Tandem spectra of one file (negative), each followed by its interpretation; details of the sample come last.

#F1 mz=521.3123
(59.014 4) = C2H3O2-
(105.035 12) = C7H5O-
(133.030 45) = C8H5O2-
(134.038 15) = C8H6O2-•
(135.046 4) = C8H7O2-
(137.024 4) = C7H5O3-
(148.053 5)
(160.017 29)
(161.025 21) = C9H5O3-
(175.040 62) = C10H7O3-
(193.050 4) = C10H9O4-
(271.227 10) = C16H31O3-
(345.207 6) = C21H29O4-
(361.276 5) = C23H37O3-
(415.251 10) = C25H35O5-
(429.265 26) = C26H37O5- loss of C3H8O3
(447.276 46) = C26H39O6- loss of C3H6O2
(521.313 100) = C29H45O8- precursor
Interpretation: The ion is C29H45O8-. Class: Cinnamic acids and derivatives. Confidence 1.00. CE 27.5.

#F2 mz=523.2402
(59.014 41) = C2H3O2-
(71.014 40) = C3H3O2-
(73.030 11) = C3H5O2-
(83.014 5) = C4H3O2-
(85.030 14) = C4H5O2-
(89.025 20) = C3H5O3-
(101.025 26) = C4H5O3-
(111.009 4)
(113.024 11) = C5H5O3-
(125.025 4)
(131.035 10) = C5H7O4-
(149.046 4) = C5H9O5-
(161.046 11) = C6H9O5-
(331.177 14) = C16H27O7-
(463.219 100) = C21H35O11- loss of C2H4O2
(464.222 4)
Interpretation: The ion is C23H39O13-. Confidence 1.00. CE 27.5.

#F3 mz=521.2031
(118.042 4)
(162.033 6)
(190.027 31) = C10H6O4-•
(203.036 4) = C11H7O4-
(222.017 9)
(243.066 28) = C14H11O4-
(257.082 6) = C15H13O4-
(359.150 100) = C20H23O6-
(360.153 4)
(521.205 6) = C26H33O11- precursor
Interpretation: C26H33O11-; most likely C26H34O11 as [M-H]-. No structure assigned. Confidence 0.99. CE 27.5.

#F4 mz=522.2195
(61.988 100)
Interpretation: Level 4: C22H36NO13-. CE 27.5.

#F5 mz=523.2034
(59.014 29) = C2H3O2-
(71.014 21) = C3H3O2-
(73.030 8) = C3H5O2-
(85.029 5) = C4H5O2-
(89.025 19) = C3H5O3-
(101.025 15) = C4H5O3-
(113.025 7) = C5H5O3-
(119.035 9) = C4H7O4-
(137.097 8) = C9H13O-
(155.108 100) = C9H15O2-
(199.098 62) = C10H15O4-
(199.134 5) = C11H19O3-
(241.107 4)
(343.139 17) = C16H23O8-
(361.165 6) = C20H25O6-
(391.272 19)
(463.219 5)
(523.205 47) = C22H35O14- precursor
Interpretation: The ion is C22H35O14-. Class: Saccharolipids. Confidence 1.00. CE 27.5.

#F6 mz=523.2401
(59.014 59) = C2H3O2-
(69.916 5)
(71.014 44) = C3H3O2-
(73.030 11) = C3H5O2-
(83.014 5) = C4H3O2-
(85.030 16) = C4H5O2-
(89.025 21) = C3H5O3-
(99.009 4) = C4H3O3-
(101.025 23) = C4H5O3-
(113.025 14) = C5H5O3-
(131.035 12) = C5H7O4-
(145.030 6) = C9H5O2-
(161.046 12) = C6H9O5-
(285.040 9) = C15H9O6-
(331.176 13) = C16H27O7-
(369.090 6)
(463.219 100) = C21H35O11- loss of C2H4O2
(464.222 6)
Interpretation: The ion is C23H39O13-. Confidence 1.00. CE 27.5.

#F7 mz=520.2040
(59.014 20) = C2H3O2-
(61.988 100)
(71.014 5) = C3H3O2-
(73.030 8) = C3H5O2-
(101.025 7) = C4H5O3-
(113.024 3)
Interpretation: The ion is best explained as C22H34NO13-. CE 27.5.

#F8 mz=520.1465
(85.030 9) = C4H5O2-
(93.035 6) = C6H5O-
(133.030 4)
(135.045 10) = C8H7O2-
(191.056 100) = C7H11O6-
(267.067 3)
(293.046 5) = C17H9O5-
(310.072 28) = C17H12NO5-
(328.083 7) = C17H14NO6-
Interpretation: C24H26NO12-; most likely C24H27NO12 as [M-H]-. No structure assigned. Class: Organooxygen compounds. Confidence 0.94. CE 27.5.

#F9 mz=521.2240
(59.014 30) = C2H3O2-
(71.014 19) = C3H3O2-
(73.029 11) = C3H5O2-
(89.024 23) = C3H5O3-
(99.009 22) = C4H3O3-
(101.024 12) = C4H5O3-
(113.024 5) = C5H5O3-
(136.017 14) = C7H4O3-•
(137.020 5)
(149.045 5) = C5H9O5-
(151.040 20) = C8H7O3-
(152.043 8)
(190.051 5)
(191.056 7) = C7H11O6-
(357.134 5) = C20H21O6-
(358.138 7)
(359.142 15)
(521.224 100) = C23H37O13- precursor
Interpretation: C23H37O13-; most likely C23H38O13 as [M-H]-. No structure assigned. Confidence 0.99. CE 27.5.

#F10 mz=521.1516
(59.014 4)
(69.035 86) = C4H5O-
(113.025 100) = C5H5O3-
Interpretation: Level 4: C21H29O15-. CE 27.5.

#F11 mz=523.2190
(59.014 6) = C2H3O2-
(71.014 3) = C3H3O2-
(162.032 2)
(189.019 3)
(190.027 16) = C10H6O4-•
(199.077 3) = C13H11O2-
(203.035 2) = C11H7O4-
(222.017 3)
(243.066 41) = C14H11O4-
(244.072 3)
(257.082 5) = C15H13O4-
(287.093 10) = C16H15O5-
(313.144 3) = C19H21O4-
(328.132 13) = C19H20O5-•
(329.139 5) = C19H21O5-
(343.155 14) = C20H23O5-
(347.150 9) = C19H23O6-
(523.219 100) = C26H35O11- precursor
Interpretation: C26H35O11-; most likely C26H36O11 as [M-H]-. No structure assigned. Confidence 0.99. CE 27.5.

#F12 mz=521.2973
(59.014 16) = C2H3O2-
(61.988 7)
(71.014 12) = C3H3O2-
(73.029 5) = C3H5O2-
(83.014 4) = C4H3O2-
(85.030 8) = C4H5O2-
(101.024 10) = C4H5O3-
(108.022 3) = C6H4O2-•
(109.029 3) = C6H5O2-
(113.024 6) = C5H5O3-
(123.082 3) = C8H11O-
(135.045 3) = C8H7O2-
(152.012 3) = C7H4O4-•
(162.032 6) = C9H6O3-•
(177.020 8) = C9H5O4-
(177.055 6) = C10H9O3-
(179.035 3) = C9H7O4-
(521.296 100) = C25H45O11- precursor
Interpretation: The ion is C25H45O11-. Confidence 0.96. CE 27.5.

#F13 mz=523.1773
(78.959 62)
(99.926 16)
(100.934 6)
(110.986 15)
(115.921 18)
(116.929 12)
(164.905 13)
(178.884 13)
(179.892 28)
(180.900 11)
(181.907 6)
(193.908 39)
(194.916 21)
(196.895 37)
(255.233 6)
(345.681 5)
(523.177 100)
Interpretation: Not annotated. CE 27.5.

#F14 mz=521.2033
(59.014 100) = C2H3O2-
(71.014 54) = C3H3O2-
(85.030 10) = C4H5O2-
(89.025 75) = C3H5O3-
(101.025 32) = C4H5O3-
(113.025 21) = C5H5O3-
(119.035 29) = C4H7O4-
(143.035 5) = C6H7O4-
(149.046 5) = C5H9O5-
(160.053 6)
(161.046 6)
(179.056 13)
(189.056 4) = C11H9O3-
(190.063 5)
(205.087 5)
(296.106 4)
(311.129 5)
(341.140 24)
Interpretation: Level 3: related to the [M-H]- ion of 2-(4-Methoxyphenyl)ethyl 6-O-alpha-L-arabinopyranosyl-beta-D-glucopyranoside, COc1ccc(CCOC2OC(COC3OCC(O)C(O)C3O)C(O)C(O)C2O)cc1, with +C6H4 (+76.0313 Da). Likely C26H34O11, observed as [M-H]-. The link is tentative. CE 27.5.

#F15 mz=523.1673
(59.014 100) = C2H3O2-
(69.035 7) = C4H5O-
(71.014 33) = C3H3O2-
(73.029 15) = C3H5O2-
(85.030 10) = C4H5O2-
(89.025 18) = C3H5O3-
(97.029 8) = C5H5O2-
(101.024 24) = C4H5O3-
(103.040 22) = C4H7O3-
(119.035 9) = C4H7O4-
(125.025 20) = C6H5O3-
(140.012 44) = C6H4O4-•
(141.020 11) = C6H5O4-
(145.051 5) = C6H9O4-
(155.035 32) = C7H7O4-
(163.062 17) = C6H11O5-
(247.082 6) = C10H15O7-
(307.103 18) = C12H19O9-
Interpretation: The ion is C21H31O15-. Confidence 0.99. CE 27.5.

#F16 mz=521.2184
(171.081 4)
(190.026 5)
(199.077 26) = C13H11O2-
(215.071 3)
(227.071 5) = C14H11O3-
(229.051 7) = C13H9O4-
(243.066 100) = C14H11O4-
(244.073 11) = C14H12O4-•
(312.137 81) = C19H20O4-•
(313.144 76) = C19H21O4-
(314.148 4)
(521.218 34) = C30H33O8- precursor
Interpretation: Formula C30H34O8 ([M-H]-), rings plus double bonds: 14. No structure assigned. CE 27.5.

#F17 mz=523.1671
(59.014 47) = C2H3O2-
(61.988 4)
(69.035 4) = C4H5O-
(71.014 29) = C3H3O2-
(71.050 30) = C4H7O-
(85.029 4)
(89.024 43) = C3H5O3-
(97.030 7) = C5H5O2-
(101.025 13) = C4H5O3-
(113.025 18) = C5H5O3-
(115.040 100) = C5H7O3-
(119.035 19) = C4H7O4-
(131.035 3)
(143.035 8) = C6H7O4-
(161.046 8) = C6H9O5-
(179.056 49) = C6H11O6-
(293.088 9) = C11H17O9-
Interpretation: The ion is C21H31O15-. Confidence 1.00. CE 27.5.

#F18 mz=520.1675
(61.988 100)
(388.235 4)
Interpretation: Level 4: C21H30NO14-. CE 27.5.

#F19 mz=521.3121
(78.919 4)
(105.035 12) = C7H5O-
(132.022 4)
(133.030 43) = C8H5O2-
(134.038 12) = C8H6O2-•
(135.045 4) = C8H7O2-
(160.017 25)
(161.025 15) = C9H5O3-
(175.040 69) = C10H7O3-
(179.035 4) = C9H7O4-
(193.051 4) = C10H9O4-
(271.228 10) = C16H31O3-
(279.233 4) = C18H31O2-
(415.252 11)
(429.265 23) = C26H37O5- loss of C3H8O3
(447.276 48) = C26H39O6- loss of C3H6O2
(506.289 4)
(521.312 100) = C29H45O8- precursor
Interpretation: The ion is C29H45O8-. Class: Cinnamic acids and derivatives. Confidence 1.00. CE 27.5.

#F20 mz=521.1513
(57.035 15) = C3H5O-
(69.035 4) = C4H5O-
(85.030 7) = C4H5O2-
(87.045 12) = C4H7O2-
(113.025 9) = C5H5O3-
(131.035 100) = C5H7O4-
Interpretation: Formula only (level 4): ion C21H29O15-; adduct uncertain. CE 27.5.

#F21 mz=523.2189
(59.014 17) = C2H3O2-
(71.014 9) = C3H3O2-
(89.025 8) = C3H5O3-
(101.024 5) = C4H5O3-
(118.043 6) = C8H6O-•
(162.032 7) = C9H6O3-•
(189.019 7)
(190.027 48) = C10H6O4-•
(205.051 11) = C11H9O4-
(243.066 23) = C14H11O4-
(287.092 5) = C16H15O5-
(317.175 5) = C19H25O4-
(328.132 4)
(343.155 6) = C20H23O5-
(347.150 8) = C19H23O6-
(361.130 5) = C19H21O7-
(361.167 5) = C20H25O6-
(523.220 100) = C26H35O11- precursor
Interpretation: C26H35O11-; most likely C26H36O11 as [M-H]-. No structure assigned. Confidence 0.97. CE 27.5.

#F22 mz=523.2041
(59.014 36) = C2H3O2-
(61.988 5)
(71.014 32) = C3H3O2-
(73.029 8) = C3H5O2-
(85.030 13) = C4H5O2-
(89.024 19) = C3H5O3-
(101.025 23) = C4H5O3-
(113.025 15) = C5H5O3-
(137.097 7) = C9H13O-
(149.046 5) = C5H9O5-
(155.108 81) = C9H15O2-
(161.046 7) = C6H9O5-
(199.098 100) = C10H15O4-
(241.109 5) = C12H17O5-
(331.177 6) = C16H27O7-
(343.138 4)
(391.226 7)
(463.220 20)
Interpretation: C22H35O14-; most likely C22H36O14 as [M-H]-. No structure assigned. Class: Saccharolipids. Confidence 0.96. CE 27.5.
Ranked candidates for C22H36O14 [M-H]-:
  CC(=CCCC(C)CC(=O)O)C(=O)OCC1OC(OC2OC(CO)C(O)C(O)C2O)C(O)C(O)C1O (in silico) (0.06)
  CC(CC=CCC(C)C(=O)OCC1OC(OC2(CO)OC(CO)C(O)C2O)C(O)C(O)C1O)C(=O)O (in silico) (0.04)
  not listed (0.90)

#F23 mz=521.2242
(59.014 26) = C2H3O2-
(69.088 6)
(71.014 18) = C3H3O2-
(73.030 9) = C3H5O2-
(89.025 22) = C3H5O3-
(99.009 19) = C4H3O3-
(101.024 11) = C4H5O3-
(113.025 5) = C5H5O3-
(125.024 4) = C6H5O3-
(136.017 10) = C7H4O3-•
(151.040 14) = C8H7O3-
(152.044 6)
(190.052 6)
(191.056 8) = C7H11O6-
(357.134 5) = C20H21O6-
(358.138 5)
(359.143 10)
(521.224 100) = C23H37O13- precursor
Interpretation: C23H37O13-; most likely C23H38O13 as [M-H]-. No structure assigned. Confidence 0.99. CE 27.5.

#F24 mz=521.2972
(59.014 23) = C2H3O2-
(61.988 9)
(71.014 13) = C3H3O2-
(73.029 4) = C3H5O2-
(83.014 3) = C4H3O2-
(85.030 5) = C4H5O2-
(89.025 7) = C3H5O3-
(101.024 10) = C4H5O3-
(113.025 6) = C5H5O3-
(116.929 2)
(119.035 2) = C4H7O4-
(123.082 4) = C8H11O-
(160.842 8)
(162.839 10)
(179.035 2) = C9H7O4-
(277.217 2) = C18H29O2-
(341.234 9) = C19H33O5-
(521.296 100) = C25H45O11- precursor
Interpretation: The ion is C25H45O11-. Confidence 0.96. CE 27.5.

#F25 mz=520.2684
(78.959 45) = O3P-
(96.970 6) = H2O4P-
(152.996 100) = C3H6O5P-
(171.007 4) = C3H8O6P-
(433.236 20) = C21H38O7P- loss of C3H5NO2
Interpretation: C24H43NO9P-; most likely C24H44NO9P as [M-H]-. No structure assigned. Class: Glycerophospholipids. Confidence 1.00. CE 27.5.

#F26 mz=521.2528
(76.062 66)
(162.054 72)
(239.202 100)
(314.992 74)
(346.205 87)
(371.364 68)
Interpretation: Unknown. CE 27.5.

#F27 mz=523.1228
(119.050 60) = C8H7O-
(145.030 6) = C9H5O2-
(163.040 100) = C9H7O3-
(325.093 35) = C15H17O8-
(523.124 5) = C21H28ClO13- precursor
Interpretation: C21H28ClO13-; most likely C21H28O13 as [M+Cl]-. No structure assigned. Confidence 0.99. CE 27.5.

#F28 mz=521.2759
(133.030 24) = C8H5O2-
(134.038 16) = C8H6O2-•
(135.045 46) = C8H7O2-
(161.025 91) = C9H5O3-
(179.035 19) = C9H7O4-
(285.208 7) = C16H29O4-
(429.228 35) = C25H33O6- loss of C3H8O3
(430.232 3)
(447.239 16) = C25H35O7- loss of C3H6O2
(521.276 100) = C28H41O9- precursor
Interpretation: The ion is C28H41O9-. Confidence 0.99. CE 27.5.

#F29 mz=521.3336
(55.019 5) = C3H3O-
(57.035 6) = C3H5O-
(59.014 31) = C2H3O2-
(71.014 36) = C3H3O2-
(73.030 16) = C3H5O2-
(83.014 8) = C4H3O2-
(85.030 20) = C4H5O2-
(89.025 8) = C3H5O3-
(93.071 5) = C7H9-
(99.009 5) = C4H3O3-
(101.025 31) = C4H5O3-
(111.009 4) = C5H3O3-
(113.025 14) = C5H5O3-
(161.046 10) = C6H9O5-
(229.181 6) = C13H25O3-
(359.280 7) = C20H39O5-
(391.234 17) = C19H35O8-
(521.334 100) = C26H49O10- precursor
Interpretation: The ion is C26H49O10-. Confidence 0.98. CE 27.5.

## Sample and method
Organism listed for the study: Clematis chinensis
MS platform: Q Exactive
Study: Reference metabolome of Clematis chinensis, several tissues, redundant spectra removed
